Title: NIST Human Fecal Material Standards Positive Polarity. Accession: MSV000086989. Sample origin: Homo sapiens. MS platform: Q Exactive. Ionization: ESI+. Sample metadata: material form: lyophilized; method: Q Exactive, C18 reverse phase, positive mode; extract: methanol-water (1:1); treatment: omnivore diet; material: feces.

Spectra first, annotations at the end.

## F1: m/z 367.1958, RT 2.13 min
strong (>30%): 84.081 [C5H10N+] 86.097 [C5H12N+] 155.043 [C4H8N2NaO3+] 254.112 [C9H17N3NaO4+] 268.127 [C10H19N3NaO4+ (loss of C5H9NO)] 367.196 [precursor]
medium (5-30%): 70.066 [C4H8N+] 72.081 [C4H10N+] 120.081 [C8H10N+] 129.103 [C6H13N2O+] 130.087 [C6H12NO2+] 263.103 309.098 335.125
## F2: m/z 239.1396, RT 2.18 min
strong (>30%): 175.124 [C11H15N2+ (loss of CH2O2 + H2O)] 221.129 [C12H17N2O2+ (loss of H2O)]
medium (5-30%): 107.061 [C6H7N2+] 222.132 239.139 [precursor]
weak (<5%): 176.127
## F3: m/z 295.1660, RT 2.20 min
strong (>30%): 120.081 [C8H10N+]
medium (5-30%): 86.097 [C5H12N+] 136.076 [C8H10NO+] 150.059 295.166 [precursor]
weak (<5%): 72.081 84.081 [C5H10N+] 104.053 133.032 203.119 277.155
## F4: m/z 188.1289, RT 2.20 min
strong (>30%): 110.097 [C7H12N+ (loss of C2H6O3)] 138.092 [C8H12NO+ (loss of CH6O2)] 156.102 [C8H14NO2+ (loss of CH4O)] 170.118 [C9H16NO2+ (loss of H2O)]
medium (5-30%): 69.070 [C5H9+] 83.086 [C6H11+] 95.086 [C7H11+ (loss of C2H7NO3)] 96.045 [C5H6NO+ (loss of C4H12O2)] 96.081 [C6H10N+ (loss of C3H8O3)] 110.060 [C6H8NO+ (loss of C3H10O2)] 139.095 140.108 [C8H14NO+ (loss of CH4O2)] 171.121
weak (<5%): 157.106
## F5: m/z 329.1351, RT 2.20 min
strong (>30%): 279.098 [C13H15N2O5+ (loss of CH6O2)]
medium (5-30%): 120.081 [C8H10N+] 176.095 189.103 [C11H13N2O+] 205.098 [C11H13N2O2+] 211.072 [C9H11N2O4+] 233.093 [C12H13N2O3+ (loss of C2H8O4)] 235.108 [C12H15N2O3+ (loss of C2H6O4)] 253.119 [C12H17N2O4+ (loss of C2H4O3)] 265.119 [C13H17N2O4+ (loss of CH2O2 + H2O)] 280.102 283.130 [C13H19N2O5+ (loss of CH2O2)] 299.124 [C13H19N2O6+ (loss of CH2O)] 329.135 [precursor]
## F6: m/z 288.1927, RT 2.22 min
strong (>30%): 72.081 [C4H10N+] 129.103 [C6H13N2O+]
medium (5-30%): 86.097 [C5H12N+] 114.055 130.106 132.102 [C6H14NO2+] 157.098
weak (<5%): 70.066 [C4H8N+] 84.081 [C5H10N+] 116.071 [C5H10NO2+] 130.123 143.118 [C7H15N2O+] 172.043 243.080
## F7: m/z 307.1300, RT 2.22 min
strong (>30%): 70.066 [C4H8N+] 86.097 [C5H12N+] 116.071 [C5H10NO2+] 120.081 [C8H10N+] 225.076 [C11H13O5+ (loss of C4H6N2)] 248.116 [C13H16N2O3+•] 307.129 [precursor]
medium (5-30%): 72.081 [C4H10N+] 84.081 [C5H10N+] 96.045 [C5H6NO+] 162.076 [C6H12NO4+] 165.037 173.053 275.092
## F8: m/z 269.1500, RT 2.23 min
strong (>30%): 205.134 [C12H17N2O+ (loss of CH2O2 + H2O)] 233.129 [C13H17N2O2+ (loss of 2 H2O)] 251.139 [C13H19N2O3+ (loss of H2O)] 253.155 269.149 [precursor]
medium (5-30%): 70.066 [C4H8N+] 84.081 [C5H10N+] 86.097 [C5H12N+] 129.103 [C6H13N2O+] 144.102 [C7H14NO2+] 161.108 [C10H13N2+] 221.093 [C11H13N2O3+ (loss of C2H8O)] 225.122 225.160 [C12H21N2O2+ (loss of CO2)]
## F9: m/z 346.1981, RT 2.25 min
strong (>30%): 72.081 [C4H10N+] 86.097 [C5H12N+] 114.092 [C6H12NO+] 187.108 [C8H15N2O3+] 201.124 [C9H17N2O3+]
medium (5-30%): 127.087 [C6H11N2O+] 132.102 [C6H14NO2+] 142.087 [C7H12NO2+] 169.098 [C8H13N2O2+] 183.114 [C9H15N2O2+] 202.128 215.103 [C9H15N2O4+] 229.119 [C10H17N2O4+] 247.129 [C10H19N2O5+ (loss of C5H9NO)]
## F10: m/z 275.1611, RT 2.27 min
strong (>30%): 84.045 [C4H6NO+] 86.097 [C5H12N+] 146.118 [C7H16NO2+] 197.129 [C10H17N2O2+ (loss of C2H6O3)] 257.150 [C12H21N2O4+ (loss of H2O)]
medium (5-30%): 70.066 [C4H8N+] 84.081 [C5H10N+] 120.081 [C8H10N+] 129.066 [C5H9N2O2+] 160.076 [C10H10NO+] 188.071 198.133 216.160 [C11H22NO3+ (loss of CHNO2)] 225.124 [C11H17N2O3+ (loss of CH6O2)]
## F11: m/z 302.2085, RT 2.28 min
strong (>30%): 72.081 [C4H10N+] 86.097 [C5H12N+] 143.118 [C7H15N2O+] 171.113 [C8H15N2O2+]
medium (5-30%): 70.066 [C4H8N+] 84.081 [C5H10N+] 120.081 [C8H10N+] 129.103 [C6H13N2O+] 132.102 [C6H14NO2+] 157.134 [C8H17N2O+] 158.118 [C8H16NO2+] 203.140 [C9H19N2O3+ (loss of C5H9NO)] 285.099 285.124
## F12: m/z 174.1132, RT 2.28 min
strong (>30%): 86.097 [C5H12N+ (loss of C3H4O3)] 156.102 [C8H14NO2+ (loss of H2O)]
medium (5-30%): 69.070 [C5H9+] 90.055 [C3H8NO2+ (loss of C5H8O)] 95.086 [C7H11+ (loss of CH5NO3)] 128.107 [C7H14NO+ (loss of CH2O2)] 130.066 132.102 [C6H14NO2+ (loss of C2H2O)] 138.092 [C8H12NO+ (loss of 2 H2O)] 139.076 [C8H11O2+ (loss of H2O + NH3)] 157.106 174.113 [precursor]
weak (<5%): 72.081 [C4H10N+] 97.065 [C6H9O+ (loss of C2H7NO2)]

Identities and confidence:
F1 (367.1958): Likely formula C15H28N4O5 ([M+Na]+, ion C15H28N4NaO5+). (p = 0.94)
F2 (239.1396): Likely formula C12H18N2O3 ([M+H]+, ion C12H19N2O3+). Likely class: Carboxylic acids and derivatives.
F3 (295.1660): Ion formula C15H23N2O4+; adduct and structure open. Likely class: Carboxylic acids and derivatives.
F4 (188.1289): Likely formula C9H17NO3 ([M+H]+, ion C9H18NO3+).
F5 (329.1351): Likely formula C14H20N2O7 ([M+H]+, ion C14H21N2O7+). (p = 0.96).
Candidates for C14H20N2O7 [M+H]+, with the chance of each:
  0.21 CC=C(NC1=C(OC)C(=NCC(=O)O)CC(O)(CO)C1)C(=O)O
  0.07 COC1=C(NC(C(=O)O)C(C)O)C=C(CO)CC1=NCC(=O)O (in silico)
  0.72 not listed
F6 (288.1927): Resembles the [M+H]+ spectrum of ValylIsoleucine (CCC(C)C(NC(=O)C(N)C(C)C)C(=O)O, m/z 231.1703); the precursor differs by +C2H3NO. Formula C13H25N3O4, [M+H]+. The formula is firmer than the structure.
F7 (307.1300): Tentative composition C15H19N2O5+. This ion alone may not settle the call. (p = 0.52)
F8 (269.1500): Ion formula C13H21N2O4+; adduct and structure open.
Candidates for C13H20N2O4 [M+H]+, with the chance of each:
  0.24 Cc1ncc(CO)c(CNC(C(=O)O)C(C)C)c1O
  0.76 not listed
F9 (346.1981): Likely formula C15H27N3O6 ([M+H]+, ion C15H28N3O6+). Likely class: Polypeptides. (p = 0.97).
Candidates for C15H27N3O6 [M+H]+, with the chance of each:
  0.09 Val-Asp-Ile, CCC(C)C(NC(=O)C(CC(=O)O)NC(=O)C(N)C(C)C)C(=O)O
  0.07 Val-Asp-Leu, CC(C)CC(NC(=O)C(CC(=O)O)NC(=O)C(N)C(C)C)C(=O)O
  0.84 not listed
F10 (275.1611): Likely formula C12H22N2O5 ([M+H]+, ion C12H23N2O5+). Likely class: Carboxylic acids and derivatives. (p = 0.99).
Candidates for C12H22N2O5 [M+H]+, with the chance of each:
  0.18 COC(=O)C(CC(C)C)NC(=O)C(N)CCC(=O)O (in silico)
  0.82 not listed
F11 (302.2085): Likely formula C14H27N3O4 ([M+H]+, ion C14H28N3O4+). (p = 0.94).
Candidates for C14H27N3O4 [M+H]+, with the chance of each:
  0.17 Ala-Val-Ile, CCC(C)C(NC(=O)C(NC(=O)C(C)N)C(C)C)C(=O)O
  0.12 Ala-Val-Leu, CC(C)CC(NC(=O)C(NC(=O)C(C)N)C(C)C)C(=O)O
  0.71 not listed
F12 (174.1132): Likely formula C8H15NO3 ([M+H]+, ion C8H16NO3+). (p = 0.96).
Candidates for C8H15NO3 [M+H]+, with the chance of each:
  0.08 N-acetyl-l-leucine, CC(=O)NC(CC(C)C)C(=O)O
  0.04 acetyl (2S,3S)-2-amino-3-methylpentanoate, CCC(C)C(N)C(=O)OC(C)=O
  0.04 N-Acetyl-allo-isoleucine, CCC(C)C(NC(C)=O)C(=O)O
  0.03 N-acetyl-d-norleucine, CCCCC(NC(C)=O)C(=O)O
  0.81 not listed
